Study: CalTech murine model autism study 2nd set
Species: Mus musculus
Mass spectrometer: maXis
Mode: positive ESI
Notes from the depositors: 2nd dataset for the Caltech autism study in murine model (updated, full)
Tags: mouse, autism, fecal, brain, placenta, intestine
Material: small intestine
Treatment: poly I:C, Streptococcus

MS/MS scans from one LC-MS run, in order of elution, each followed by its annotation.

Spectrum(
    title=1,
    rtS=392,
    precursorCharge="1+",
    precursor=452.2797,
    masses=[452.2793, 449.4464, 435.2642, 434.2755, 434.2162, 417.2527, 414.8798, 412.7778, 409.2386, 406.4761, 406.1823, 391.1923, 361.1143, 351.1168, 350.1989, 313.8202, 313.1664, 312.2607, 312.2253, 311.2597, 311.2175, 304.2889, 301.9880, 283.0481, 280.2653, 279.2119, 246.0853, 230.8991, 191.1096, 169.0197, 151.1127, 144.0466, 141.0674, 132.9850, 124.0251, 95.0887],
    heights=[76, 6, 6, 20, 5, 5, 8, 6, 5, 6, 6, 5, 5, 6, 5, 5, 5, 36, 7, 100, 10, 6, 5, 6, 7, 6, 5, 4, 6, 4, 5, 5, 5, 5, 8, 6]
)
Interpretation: [M+H]+ of LPE 16:1, C21H42NO7P (rule-based lipid annotation). Double-bond position and branching are not determined.
Fragment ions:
- 141.0674: C4H14O3P+
- 151.1127: C10H15O+
- 280.2653: C18H34NO+
- 311.2597: C19H35O3+
- 409.2386: C19H38O7P+ (loss of C2H5N)
- 452.2793: C21H43NO7P+ precursor

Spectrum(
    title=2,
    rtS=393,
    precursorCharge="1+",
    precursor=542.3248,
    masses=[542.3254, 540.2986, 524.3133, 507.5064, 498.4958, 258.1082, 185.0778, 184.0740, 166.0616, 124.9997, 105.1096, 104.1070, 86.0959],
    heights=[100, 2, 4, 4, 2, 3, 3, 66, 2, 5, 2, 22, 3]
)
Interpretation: [M+H]+ of LPC 20:5, C28H48NO7P (rule-based lipid annotation).
Fragment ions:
- 86.0959: C5H12N+
- 104.1070: C5H14NO+
- 124.9997: C2H6O4P+
- 184.0740: C5H15NO4P+
- 524.3133: C28H47NO6P+ (loss of H2O)
- 542.3254: C28H49NO7P+ precursor

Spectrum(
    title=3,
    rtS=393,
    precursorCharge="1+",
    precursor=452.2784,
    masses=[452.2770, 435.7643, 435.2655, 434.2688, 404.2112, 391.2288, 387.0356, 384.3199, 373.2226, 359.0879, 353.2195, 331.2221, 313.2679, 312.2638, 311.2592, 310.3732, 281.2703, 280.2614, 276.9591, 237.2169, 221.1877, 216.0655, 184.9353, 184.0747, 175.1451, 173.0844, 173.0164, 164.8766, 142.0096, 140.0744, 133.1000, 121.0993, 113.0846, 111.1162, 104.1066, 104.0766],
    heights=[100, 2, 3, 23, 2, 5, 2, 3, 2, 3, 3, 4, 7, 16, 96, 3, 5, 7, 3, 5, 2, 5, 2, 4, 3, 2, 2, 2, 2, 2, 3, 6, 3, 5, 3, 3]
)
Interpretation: Level 3: LPE 16:1 | C21H42NO7P | [M+H]+.
Fragment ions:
- 311.2592: C19H35O3+
- 434.2688: C21H41NO6P+ (loss of H2O)
- 452.2770: C21H43NO7P+ precursor

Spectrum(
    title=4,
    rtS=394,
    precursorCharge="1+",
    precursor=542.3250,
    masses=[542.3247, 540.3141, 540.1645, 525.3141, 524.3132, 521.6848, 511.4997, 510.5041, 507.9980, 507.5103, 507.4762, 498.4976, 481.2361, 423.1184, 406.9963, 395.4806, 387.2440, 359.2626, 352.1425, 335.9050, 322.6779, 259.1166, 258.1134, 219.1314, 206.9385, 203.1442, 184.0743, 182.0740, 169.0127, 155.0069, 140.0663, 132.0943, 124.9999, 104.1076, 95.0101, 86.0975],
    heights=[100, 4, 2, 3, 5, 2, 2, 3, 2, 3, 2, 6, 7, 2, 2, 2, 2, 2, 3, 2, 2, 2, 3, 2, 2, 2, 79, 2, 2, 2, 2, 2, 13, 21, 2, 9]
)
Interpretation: lysophosphatidylcholine; LPC 20:5; C28H48NO7P; [M+H]+.
Fragment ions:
- 86.0975: C5H12N+
- 104.1076: C5H14NO+
- 124.9999: C2H6O4P+
- 184.0743: C5H15NO4P+
- 524.3132: C28H47NO6P+ (loss of H2O)
- 542.3247: C28H49NO7P+ precursor

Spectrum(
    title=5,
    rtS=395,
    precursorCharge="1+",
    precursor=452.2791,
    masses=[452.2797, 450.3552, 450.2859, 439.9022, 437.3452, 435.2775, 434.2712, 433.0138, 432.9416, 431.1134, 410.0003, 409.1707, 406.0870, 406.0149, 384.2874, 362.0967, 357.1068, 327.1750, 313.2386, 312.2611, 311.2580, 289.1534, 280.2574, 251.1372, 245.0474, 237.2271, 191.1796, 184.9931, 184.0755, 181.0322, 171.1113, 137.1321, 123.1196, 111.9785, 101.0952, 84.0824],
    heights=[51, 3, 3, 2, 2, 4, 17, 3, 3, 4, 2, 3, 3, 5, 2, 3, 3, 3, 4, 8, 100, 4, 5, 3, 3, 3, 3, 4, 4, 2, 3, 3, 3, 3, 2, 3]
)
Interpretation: [M+H]+ of LPE 16:1, C21H42NO7P (rule-based lipid annotation).
Fragment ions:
- 311.2580: C19H35O3+
- 452.2797: C21H43NO7P+ precursor

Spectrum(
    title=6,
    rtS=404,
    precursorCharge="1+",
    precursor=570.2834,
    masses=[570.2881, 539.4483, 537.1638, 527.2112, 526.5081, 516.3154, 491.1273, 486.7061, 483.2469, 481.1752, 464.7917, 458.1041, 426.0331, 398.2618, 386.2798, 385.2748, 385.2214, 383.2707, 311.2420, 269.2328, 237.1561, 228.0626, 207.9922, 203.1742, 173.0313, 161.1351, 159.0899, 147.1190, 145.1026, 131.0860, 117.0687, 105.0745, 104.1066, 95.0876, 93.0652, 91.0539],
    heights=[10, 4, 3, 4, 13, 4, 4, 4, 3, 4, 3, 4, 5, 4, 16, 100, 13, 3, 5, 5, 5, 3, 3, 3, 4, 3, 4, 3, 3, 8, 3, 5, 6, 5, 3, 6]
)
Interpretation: The ion is C28H45NO9P+. Class: Glycerophospholipids.
Fragment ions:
- 91.0539: C7H7+
- 104.1066: C5H14NO+
- 131.0860: C10H11+
- 570.2881: C28H45NO9P+ precursor

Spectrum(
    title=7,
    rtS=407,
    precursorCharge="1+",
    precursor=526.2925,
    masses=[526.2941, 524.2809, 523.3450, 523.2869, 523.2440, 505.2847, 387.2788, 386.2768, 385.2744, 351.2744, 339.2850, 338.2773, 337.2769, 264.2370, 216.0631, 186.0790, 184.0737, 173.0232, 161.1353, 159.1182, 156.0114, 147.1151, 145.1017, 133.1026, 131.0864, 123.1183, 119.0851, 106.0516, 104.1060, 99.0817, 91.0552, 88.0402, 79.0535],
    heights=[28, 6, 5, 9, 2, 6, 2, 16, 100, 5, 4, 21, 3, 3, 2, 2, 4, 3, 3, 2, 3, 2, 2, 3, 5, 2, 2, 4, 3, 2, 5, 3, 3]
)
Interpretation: LPE 22:6, C27H44NO7P, [M+H]+; lysophosphatidylethanolamine by its class-specific fragments. Double-bond position and branching are not determined.
Fragment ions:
- 91.0552: C7H7+
- 131.0864: C10H11+
- 385.2744: C25H37O3+
- 526.2941: C27H45NO7P+ precursor

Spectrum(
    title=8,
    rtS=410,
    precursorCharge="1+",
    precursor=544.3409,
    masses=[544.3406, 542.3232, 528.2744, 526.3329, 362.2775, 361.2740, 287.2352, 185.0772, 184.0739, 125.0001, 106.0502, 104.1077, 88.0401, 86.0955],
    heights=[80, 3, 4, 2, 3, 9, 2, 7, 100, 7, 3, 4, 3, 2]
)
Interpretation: Lipid: LPC 20:4 (C28H50NO7P, [M+H]+).
Fragment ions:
- 104.1077: C5H14NO+
- 125.0001: C2H6O4P+
- 184.0739: C5H15NO4P+
- 361.2740: C23H37O3+
- 544.3406: C28H51NO7P+ precursor

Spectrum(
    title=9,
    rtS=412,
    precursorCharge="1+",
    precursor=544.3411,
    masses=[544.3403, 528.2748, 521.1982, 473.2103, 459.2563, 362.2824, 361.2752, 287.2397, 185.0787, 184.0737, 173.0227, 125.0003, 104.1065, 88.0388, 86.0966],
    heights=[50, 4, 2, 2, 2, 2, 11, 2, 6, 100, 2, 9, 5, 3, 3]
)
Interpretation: Level 3: LPC 20:4 | C28H50NO7P | [M+H]+.
Fragment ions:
- 104.1065: C5H14NO+
- 125.0003: C2H6O4P+
- 184.0737: C5H15NO4P+
- 361.2752: C23H37O3+
- 544.3403: C28H51NO7P+ precursor

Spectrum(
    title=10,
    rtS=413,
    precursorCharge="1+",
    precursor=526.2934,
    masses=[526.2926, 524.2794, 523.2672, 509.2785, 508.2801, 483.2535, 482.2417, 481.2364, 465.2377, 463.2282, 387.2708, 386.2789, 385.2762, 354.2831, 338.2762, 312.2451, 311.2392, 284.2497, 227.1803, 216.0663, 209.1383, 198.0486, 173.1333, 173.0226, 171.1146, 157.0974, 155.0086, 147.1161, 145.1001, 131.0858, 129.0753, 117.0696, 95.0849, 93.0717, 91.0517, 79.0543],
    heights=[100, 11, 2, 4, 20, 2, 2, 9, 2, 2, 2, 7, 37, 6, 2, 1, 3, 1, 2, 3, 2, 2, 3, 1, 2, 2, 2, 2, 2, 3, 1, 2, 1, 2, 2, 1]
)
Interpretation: [M+H]+ of LPE 22:6, C27H44NO7P (rule-based lipid annotation).
Fragment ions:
- 117.0696: C9H9+
- 131.0858: C10H11+
- 173.1333: C13H17+
- 216.0663: C12H10NO3+
- 227.1803: C17H23+
- 311.2392: C22H31O+
- 385.2762: C25H37O3+
- 463.2282: C25H36O6P+ (loss of C2H9NO)
- 481.2364: C25H38O7P+ (loss of C2H7N)
- 483.2535: C25H40O7P+ (loss of C2H5N)
- 526.2926: C27H45NO7P+ precursor

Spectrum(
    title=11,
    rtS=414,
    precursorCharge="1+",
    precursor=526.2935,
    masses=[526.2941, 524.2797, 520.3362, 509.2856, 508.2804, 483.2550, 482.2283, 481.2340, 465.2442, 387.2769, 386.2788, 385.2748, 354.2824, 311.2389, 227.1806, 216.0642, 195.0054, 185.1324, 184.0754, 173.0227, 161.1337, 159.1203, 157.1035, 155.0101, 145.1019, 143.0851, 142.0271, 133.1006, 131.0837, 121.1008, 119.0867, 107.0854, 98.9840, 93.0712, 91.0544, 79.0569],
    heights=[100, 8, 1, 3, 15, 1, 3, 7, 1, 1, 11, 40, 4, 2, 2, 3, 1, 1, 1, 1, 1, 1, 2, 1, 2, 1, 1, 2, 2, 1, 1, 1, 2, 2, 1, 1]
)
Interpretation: [M+H]+ of LPE 22:6, C27H44NO7P (rule-based lipid annotation). Double-bond position and branching are not determined.
Fragment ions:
- 93.0712: C7H9+
- 98.9840: H4O4P+
- 145.1019: C11H13+
- 216.0642: C5H15NO6P+
- 311.2389: C22H31O+
- 385.2748: C25H37O3+
- 481.2340: C25H38O7P+ (loss of C2H7N)
- 526.2941: C27H45NO7P+ precursor

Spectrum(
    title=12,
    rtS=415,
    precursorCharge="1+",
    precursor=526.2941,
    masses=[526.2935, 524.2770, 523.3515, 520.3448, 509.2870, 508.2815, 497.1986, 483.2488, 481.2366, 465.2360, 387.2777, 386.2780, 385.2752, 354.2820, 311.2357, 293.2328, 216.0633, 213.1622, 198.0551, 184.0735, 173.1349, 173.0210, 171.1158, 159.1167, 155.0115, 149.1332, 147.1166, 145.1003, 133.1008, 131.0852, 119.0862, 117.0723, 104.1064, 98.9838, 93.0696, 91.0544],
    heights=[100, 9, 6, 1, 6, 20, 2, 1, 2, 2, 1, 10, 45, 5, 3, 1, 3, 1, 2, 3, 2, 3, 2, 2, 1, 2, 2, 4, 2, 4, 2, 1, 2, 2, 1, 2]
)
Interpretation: The ion is C27H45NO7P+. Class: Glycerophospholipids.
Fragment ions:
- 98.9838: H4O4P+
- 119.0862: C9H11+
- 131.0852: C10H11+
- 133.1008: C10H13+
- 147.1166: C11H15+
- 149.1332: C11H17+
- 159.1167: C12H15+
- 173.0210: C3H10O6P+
- 184.0735: C5H15NO4P+
- 198.0551: C12H8NO2+
- 216.0633: C5H15NO6P+
- 311.2357: C15H36O4P+
- 354.2820: C24H36NO+
- 385.2752: C25H37O3+
- 481.2366: C25H38O7P+ (loss of C2H7N)
- 508.2815: C27H43NO6P+ (loss of H2O)
- 526.2935: C27H45NO7P+ precursor

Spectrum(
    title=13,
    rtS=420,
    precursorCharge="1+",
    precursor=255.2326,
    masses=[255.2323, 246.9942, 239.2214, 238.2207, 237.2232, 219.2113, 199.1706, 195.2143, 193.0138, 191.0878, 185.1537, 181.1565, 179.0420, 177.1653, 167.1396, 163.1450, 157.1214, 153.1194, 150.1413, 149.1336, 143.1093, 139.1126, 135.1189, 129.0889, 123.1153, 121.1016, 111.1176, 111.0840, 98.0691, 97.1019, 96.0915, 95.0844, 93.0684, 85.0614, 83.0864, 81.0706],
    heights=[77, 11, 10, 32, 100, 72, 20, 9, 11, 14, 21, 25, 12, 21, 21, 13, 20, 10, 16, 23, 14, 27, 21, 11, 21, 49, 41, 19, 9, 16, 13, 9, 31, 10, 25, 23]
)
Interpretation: The ion is C16H31O2+.
Fragment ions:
- 81.0706: C6H9+
- 83.0864: C6H11+
- 97.1019: C7H13+
- 111.1176: C8H15+
- 121.1016: C9H13+
- 139.1126: C9H15O+
- 177.1653: C13H21+ (loss of C3H10O2)
- 185.1537: C11H21O2+ (loss of C5H10)
- 199.1706: C12H23O2+ (loss of C4H8)
- 219.2113: C16H27+ (loss of 2 H2O)
- 237.2232: C16H29O+ (loss of H2O)
- 255.2323: C16H31O2+ precursor

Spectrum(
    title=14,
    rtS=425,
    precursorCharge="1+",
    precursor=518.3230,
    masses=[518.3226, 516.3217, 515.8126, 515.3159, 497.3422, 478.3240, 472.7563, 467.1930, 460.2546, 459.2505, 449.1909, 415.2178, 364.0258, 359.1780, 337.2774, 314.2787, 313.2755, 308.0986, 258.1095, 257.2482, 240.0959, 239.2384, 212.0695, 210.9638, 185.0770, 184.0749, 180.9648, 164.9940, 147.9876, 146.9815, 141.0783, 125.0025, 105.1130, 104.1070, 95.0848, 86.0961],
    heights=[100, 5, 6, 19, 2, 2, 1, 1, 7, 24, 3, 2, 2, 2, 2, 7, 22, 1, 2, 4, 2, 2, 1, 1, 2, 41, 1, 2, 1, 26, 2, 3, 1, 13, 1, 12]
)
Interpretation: The ion is C24H50NNaO7P+. Class: Glycerophospholipids.
Fragment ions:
- 86.0961: C5H12N+
- 104.1070: C5H14NO+
- 146.9815: C2H5NaO4P+
- 257.2482: C16H33O2+
- 313.2755: C19H37O3+
- 459.2505: C21H41NaO7P+ (loss of C3H9N)
- 518.3226: C24H50NNaO7P+ precursor

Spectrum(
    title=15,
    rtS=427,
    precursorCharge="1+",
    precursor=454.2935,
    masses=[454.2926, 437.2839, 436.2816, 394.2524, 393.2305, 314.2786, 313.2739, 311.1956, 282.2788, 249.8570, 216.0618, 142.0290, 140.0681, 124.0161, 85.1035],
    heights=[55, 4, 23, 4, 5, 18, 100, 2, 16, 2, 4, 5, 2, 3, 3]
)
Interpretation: Lipid: LPE 16:0 (C21H44NO7P, [M+H]+). Branching and the place of the chain on the backbone are not determined.
Fragment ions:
- 282.2788: C18H36NO+
- 313.2739: C19H37O3+
- 436.2816: C21H43NO6P+ (loss of H2O)
- 454.2926: C21H45NO7P+ precursor

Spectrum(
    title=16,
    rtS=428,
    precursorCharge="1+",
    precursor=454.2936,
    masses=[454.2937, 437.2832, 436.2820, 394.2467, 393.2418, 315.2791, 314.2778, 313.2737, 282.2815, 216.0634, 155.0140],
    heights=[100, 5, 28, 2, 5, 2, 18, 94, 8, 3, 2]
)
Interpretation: Fragments are those of a lysophosphatidylethanolamine. Mass fits LPE 16:0, C21H44NO7P, as [M+H]+. Branching and the place of the chain on the backbone are not determined.
Fragment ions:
- 282.2815: C18H36NO+
- 313.2737: C19H37O3+
- 393.2418: C19H38O6P+ (loss of C2H7NO)
- 436.2820: C21H43NO6P+ (loss of H2O)
- 454.2937: C21H45NO7P+ precursor

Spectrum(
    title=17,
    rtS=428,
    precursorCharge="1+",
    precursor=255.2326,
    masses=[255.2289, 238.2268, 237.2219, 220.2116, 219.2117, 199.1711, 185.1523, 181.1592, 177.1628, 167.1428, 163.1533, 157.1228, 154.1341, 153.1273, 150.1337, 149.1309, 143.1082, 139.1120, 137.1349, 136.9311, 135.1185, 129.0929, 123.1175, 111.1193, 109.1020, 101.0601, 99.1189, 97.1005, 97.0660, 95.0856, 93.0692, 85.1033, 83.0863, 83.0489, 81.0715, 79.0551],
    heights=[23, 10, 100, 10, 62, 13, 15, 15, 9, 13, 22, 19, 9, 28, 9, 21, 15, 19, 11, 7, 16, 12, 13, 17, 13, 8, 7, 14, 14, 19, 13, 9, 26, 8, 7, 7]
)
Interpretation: The ion is C16H31O2+.
Fragment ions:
- 79.0551: C6H7+
- 83.0489: C5H7O+
- 83.0863: C6H11+
- 93.0692: C7H9+
- 95.0856: C7H11+
- 97.0660: C6H9O+
- 101.0601: C5H9O2+
- 109.1020: C8H13+
- 123.1175: C9H15+
- 139.1120: C9H15O+
- 153.1273: C10H17O+
- 157.1228: C9H17O2+ (loss of C7H14)
- 167.1428: C11H19O+ (loss of C5H12O)
- 181.1592: C12H21O+ (loss of C4H10O)
- 219.2117: C16H27+ (loss of 2 H2O)
- 237.2219: C16H29O+ (loss of H2O)

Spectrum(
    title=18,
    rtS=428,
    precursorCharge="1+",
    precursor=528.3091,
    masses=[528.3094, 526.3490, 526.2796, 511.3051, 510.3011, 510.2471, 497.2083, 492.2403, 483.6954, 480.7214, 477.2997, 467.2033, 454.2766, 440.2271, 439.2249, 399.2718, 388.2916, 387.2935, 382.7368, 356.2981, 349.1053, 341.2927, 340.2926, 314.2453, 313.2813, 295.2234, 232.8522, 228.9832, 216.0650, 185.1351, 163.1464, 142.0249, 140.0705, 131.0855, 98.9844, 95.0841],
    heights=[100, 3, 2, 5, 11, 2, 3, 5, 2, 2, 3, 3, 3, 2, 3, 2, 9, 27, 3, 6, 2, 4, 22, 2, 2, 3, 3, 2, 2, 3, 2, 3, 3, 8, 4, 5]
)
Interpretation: lysophosphatidylethanolamine; LPE 22:5; C27H46NO7P; [M+H]+.
Fragment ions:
- 98.9844: H4O4P+
- 131.0855: C10H11+
- 140.0705: C7H10NO2+
- 216.0650: C5H15NO6P+
- 439.2249: C23H36O6P+ (loss of C4H11NO)
- 510.3011: C27H45NO6P+ (loss of H2O)
- 528.3094: C27H47NO7P+ precursor
